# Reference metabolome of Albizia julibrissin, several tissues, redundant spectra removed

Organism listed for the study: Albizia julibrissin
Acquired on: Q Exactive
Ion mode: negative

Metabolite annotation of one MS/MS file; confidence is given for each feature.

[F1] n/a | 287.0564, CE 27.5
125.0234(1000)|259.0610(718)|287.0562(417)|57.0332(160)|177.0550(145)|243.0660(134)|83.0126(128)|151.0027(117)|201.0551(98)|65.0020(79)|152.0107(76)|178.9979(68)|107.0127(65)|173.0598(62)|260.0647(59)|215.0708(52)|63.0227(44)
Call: [M-H]-, C15H12O6, O=C1c2c(O)cc(O)cc2OC(c2ccc(O)cc2)C1O, Dihydrokaempferol [level 2] Could also be Maesopsin (O=C1c2c(O)cc(O)cc2OC1(O)Cc1ccc(O)cc1). Compound class: Flavonoids.

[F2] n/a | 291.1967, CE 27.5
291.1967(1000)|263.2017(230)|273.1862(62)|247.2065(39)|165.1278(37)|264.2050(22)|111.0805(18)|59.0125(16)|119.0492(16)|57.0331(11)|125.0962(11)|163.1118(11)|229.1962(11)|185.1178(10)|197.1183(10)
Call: Ion C18H27O3-, likely [M-H]- of C18H28O3; structure open.

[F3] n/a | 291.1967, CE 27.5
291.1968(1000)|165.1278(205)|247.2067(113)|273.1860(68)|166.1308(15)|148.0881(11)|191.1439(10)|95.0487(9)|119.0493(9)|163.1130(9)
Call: Ion C18H27O3-, likely [M-H]- of C18H28O3; structure open. Likely class: Fatty Acyls.
Ranked candidates for C18H28O3 [M-H]-: 0.28 8-[3-oxo-2-[(E)-pent-2-enyl]cyclopenten-1-yl]octanoic acid, CCC=CCC1=C(CCCCCCCC(=O)O)CCC1=O | 0.12 10-OPDA, CCC=CCC1C=CC(=O)C1CCCCCCCC(=O)O | 0.04 CCCCC=CC1CCC(=O)C1CC=CCCCC(=O)O | 0.56 not listed

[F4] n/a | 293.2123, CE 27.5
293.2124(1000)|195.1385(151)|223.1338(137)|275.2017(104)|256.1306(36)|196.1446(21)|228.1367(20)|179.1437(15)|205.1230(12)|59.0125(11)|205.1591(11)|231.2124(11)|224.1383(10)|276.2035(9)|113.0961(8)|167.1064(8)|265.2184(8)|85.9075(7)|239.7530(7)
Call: FA 18:3;O, C18H30O3, [M-H]- (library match). Only the carbons, unsaturation and extra oxygens of the chain are known. Belongs to fatty acid.

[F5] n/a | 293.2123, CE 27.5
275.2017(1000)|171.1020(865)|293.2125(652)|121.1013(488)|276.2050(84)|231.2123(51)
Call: FA 18:3;O, C18H30O3, [M-H]- (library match). Belongs to fatty acid.

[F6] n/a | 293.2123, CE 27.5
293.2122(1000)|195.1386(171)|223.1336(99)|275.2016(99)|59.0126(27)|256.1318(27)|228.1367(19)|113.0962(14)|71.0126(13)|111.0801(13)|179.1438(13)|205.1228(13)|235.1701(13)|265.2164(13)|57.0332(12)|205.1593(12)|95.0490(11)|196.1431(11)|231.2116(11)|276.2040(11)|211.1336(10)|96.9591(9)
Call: Composition C18H29O3-; not identified further. Likely class: Fatty Acyls.

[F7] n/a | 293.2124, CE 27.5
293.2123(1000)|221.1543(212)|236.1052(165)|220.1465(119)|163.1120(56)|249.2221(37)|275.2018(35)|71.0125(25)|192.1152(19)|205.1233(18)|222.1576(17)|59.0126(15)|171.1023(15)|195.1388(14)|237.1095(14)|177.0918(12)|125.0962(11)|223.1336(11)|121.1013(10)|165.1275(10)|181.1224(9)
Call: Composition C18H29O3-; not identified further.

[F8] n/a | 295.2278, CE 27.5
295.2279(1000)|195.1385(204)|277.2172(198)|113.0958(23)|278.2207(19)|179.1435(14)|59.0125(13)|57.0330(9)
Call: Composition C18H31O3-; not identified further. Likely class: Fatty Acyls.

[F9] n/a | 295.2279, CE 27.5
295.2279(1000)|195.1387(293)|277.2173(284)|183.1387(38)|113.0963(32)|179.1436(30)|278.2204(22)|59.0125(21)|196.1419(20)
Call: Composition C18H31O3-; not identified further. Likely class: Fatty Acyls.

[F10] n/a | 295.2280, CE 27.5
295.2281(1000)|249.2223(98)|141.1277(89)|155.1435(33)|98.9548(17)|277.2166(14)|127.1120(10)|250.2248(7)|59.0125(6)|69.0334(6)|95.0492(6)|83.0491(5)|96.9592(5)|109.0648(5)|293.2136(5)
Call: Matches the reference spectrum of FA 18:2;O: C18H32O3, ion [M-H]-. The places of the oxygens and of any double bond are not determined. (fatty acid)

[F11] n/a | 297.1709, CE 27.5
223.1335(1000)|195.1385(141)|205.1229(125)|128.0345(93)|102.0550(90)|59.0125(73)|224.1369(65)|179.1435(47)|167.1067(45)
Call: Composition C16H25O5-; not identified further.

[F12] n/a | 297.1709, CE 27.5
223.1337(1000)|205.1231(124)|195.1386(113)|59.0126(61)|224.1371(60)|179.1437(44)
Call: Composition C16H25O5-; not identified further.

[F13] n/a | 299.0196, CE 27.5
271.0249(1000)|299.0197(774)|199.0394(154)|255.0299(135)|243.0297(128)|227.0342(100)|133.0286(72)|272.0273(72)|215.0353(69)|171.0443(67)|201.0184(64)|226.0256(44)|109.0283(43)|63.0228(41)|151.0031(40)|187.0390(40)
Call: Ion C15H7O7-, likely [M-H]- of C15H8O7; structure open. Likely class: Isoflavonoids.
Ranked candidates for C15H8O7 [M-H]-: 0.12 O=c1c2c(O)cc(O)cc2oc2oc3cc(O)c(O)cc3c12 (in silico) | 0.05 Demethylwedelolactone, O=c1oc2cc(O)cc(O)c2c2oc3cc(O)c(O)cc3c12 | 0.04 Isodemethylwedelolactone, O=c1oc2c(O)cc(O)cc2c2oc3cc(O)c(O)cc3c12 | 0.79 not listed

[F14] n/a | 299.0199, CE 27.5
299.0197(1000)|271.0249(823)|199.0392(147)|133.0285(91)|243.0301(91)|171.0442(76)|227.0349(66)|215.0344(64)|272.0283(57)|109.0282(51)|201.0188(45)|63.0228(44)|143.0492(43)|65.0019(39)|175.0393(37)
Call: Ion C15H7O7-, likely [M-H]- of C15H8O7; structure open. Likely class: Isoflavonoids.
Ranked candidates for C15H8O7 [M-H]-: 0.12 O=c1c2c(O)cc(O)cc2oc2oc3cc(O)c(O)cc3c12 (in silico) | 0.05 Demethylwedelolactone, O=c1oc2cc(O)cc(O)c2c2oc3cc(O)c(O)cc3c12 | 0.04 Isodemethylwedelolactone, O=c1oc2c(O)cc(O)cc2c2oc3cc(O)c(O)cc3c12 | 0.79 not listed

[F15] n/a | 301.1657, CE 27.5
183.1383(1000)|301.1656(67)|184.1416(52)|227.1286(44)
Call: Ion C15H25O6-, likely [M-H]- of C15H26O6; structure open.

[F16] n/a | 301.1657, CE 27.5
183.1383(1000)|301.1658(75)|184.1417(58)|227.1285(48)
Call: Ion C15H25O6-, likely [M-H]- of C15H26O6; structure open.

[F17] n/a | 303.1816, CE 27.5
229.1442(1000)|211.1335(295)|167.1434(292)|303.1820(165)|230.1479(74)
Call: Composition C15H27O6-; not identified further.

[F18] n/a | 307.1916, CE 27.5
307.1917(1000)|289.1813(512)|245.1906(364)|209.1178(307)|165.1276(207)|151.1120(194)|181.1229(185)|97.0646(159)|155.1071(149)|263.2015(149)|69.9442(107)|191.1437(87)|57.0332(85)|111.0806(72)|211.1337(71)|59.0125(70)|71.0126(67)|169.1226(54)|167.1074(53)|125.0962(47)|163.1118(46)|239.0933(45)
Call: Composition C18H27O4-; not identified further.

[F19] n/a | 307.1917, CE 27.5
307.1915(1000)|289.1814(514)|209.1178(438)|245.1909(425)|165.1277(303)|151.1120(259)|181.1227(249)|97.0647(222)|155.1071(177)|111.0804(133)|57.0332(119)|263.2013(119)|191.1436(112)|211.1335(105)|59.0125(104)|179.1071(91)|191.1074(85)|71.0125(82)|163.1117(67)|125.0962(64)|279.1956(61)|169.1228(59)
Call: Composition C18H27O4-; not identified further.

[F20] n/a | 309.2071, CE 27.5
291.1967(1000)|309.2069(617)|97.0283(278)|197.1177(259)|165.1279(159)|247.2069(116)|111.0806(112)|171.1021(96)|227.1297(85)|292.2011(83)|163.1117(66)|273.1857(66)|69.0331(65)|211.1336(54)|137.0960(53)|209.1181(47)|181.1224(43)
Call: Composition C18H29O4-; not identified further.

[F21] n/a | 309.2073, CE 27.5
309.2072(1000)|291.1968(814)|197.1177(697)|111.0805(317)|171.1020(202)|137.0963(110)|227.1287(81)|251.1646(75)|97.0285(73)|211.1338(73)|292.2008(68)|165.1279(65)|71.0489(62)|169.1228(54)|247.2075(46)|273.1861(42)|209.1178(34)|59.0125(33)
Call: Composition C18H29O4-; not identified further.

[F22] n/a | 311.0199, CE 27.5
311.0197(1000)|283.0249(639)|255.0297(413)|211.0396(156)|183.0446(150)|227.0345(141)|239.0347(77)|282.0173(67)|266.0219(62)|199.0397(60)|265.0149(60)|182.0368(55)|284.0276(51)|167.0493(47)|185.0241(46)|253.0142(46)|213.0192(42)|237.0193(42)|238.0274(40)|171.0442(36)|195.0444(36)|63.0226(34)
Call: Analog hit: Demethylwedelolactone | O=c1oc2cc(O)cc(O)c2c2oc3cc(O)c(O)cc3c12 | [M-H]- | delta +12.0000 | +C. That gives C16H8O7 ([M-H]-). The scaffold is a hypothesis.

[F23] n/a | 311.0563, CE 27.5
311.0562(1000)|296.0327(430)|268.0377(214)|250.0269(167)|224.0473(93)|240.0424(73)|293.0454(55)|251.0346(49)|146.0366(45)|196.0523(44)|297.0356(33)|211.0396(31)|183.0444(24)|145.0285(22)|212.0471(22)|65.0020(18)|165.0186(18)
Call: Composition C17H11O6-; not identified further.

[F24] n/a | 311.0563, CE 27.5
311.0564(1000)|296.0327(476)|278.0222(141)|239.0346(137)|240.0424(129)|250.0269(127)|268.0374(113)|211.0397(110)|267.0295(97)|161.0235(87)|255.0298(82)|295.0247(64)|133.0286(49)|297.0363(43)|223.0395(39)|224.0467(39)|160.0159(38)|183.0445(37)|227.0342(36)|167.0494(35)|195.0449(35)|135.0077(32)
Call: Ion C17H11O6-, likely [M-H]- of C17H12O6; structure open.

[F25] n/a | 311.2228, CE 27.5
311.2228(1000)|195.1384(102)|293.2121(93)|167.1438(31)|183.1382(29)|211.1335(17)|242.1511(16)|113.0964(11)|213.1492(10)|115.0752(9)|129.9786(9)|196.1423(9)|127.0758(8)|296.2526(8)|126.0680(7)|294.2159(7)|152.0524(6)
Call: Composition C18H31O4-; not identified further. Likely class: Fatty Acyls.
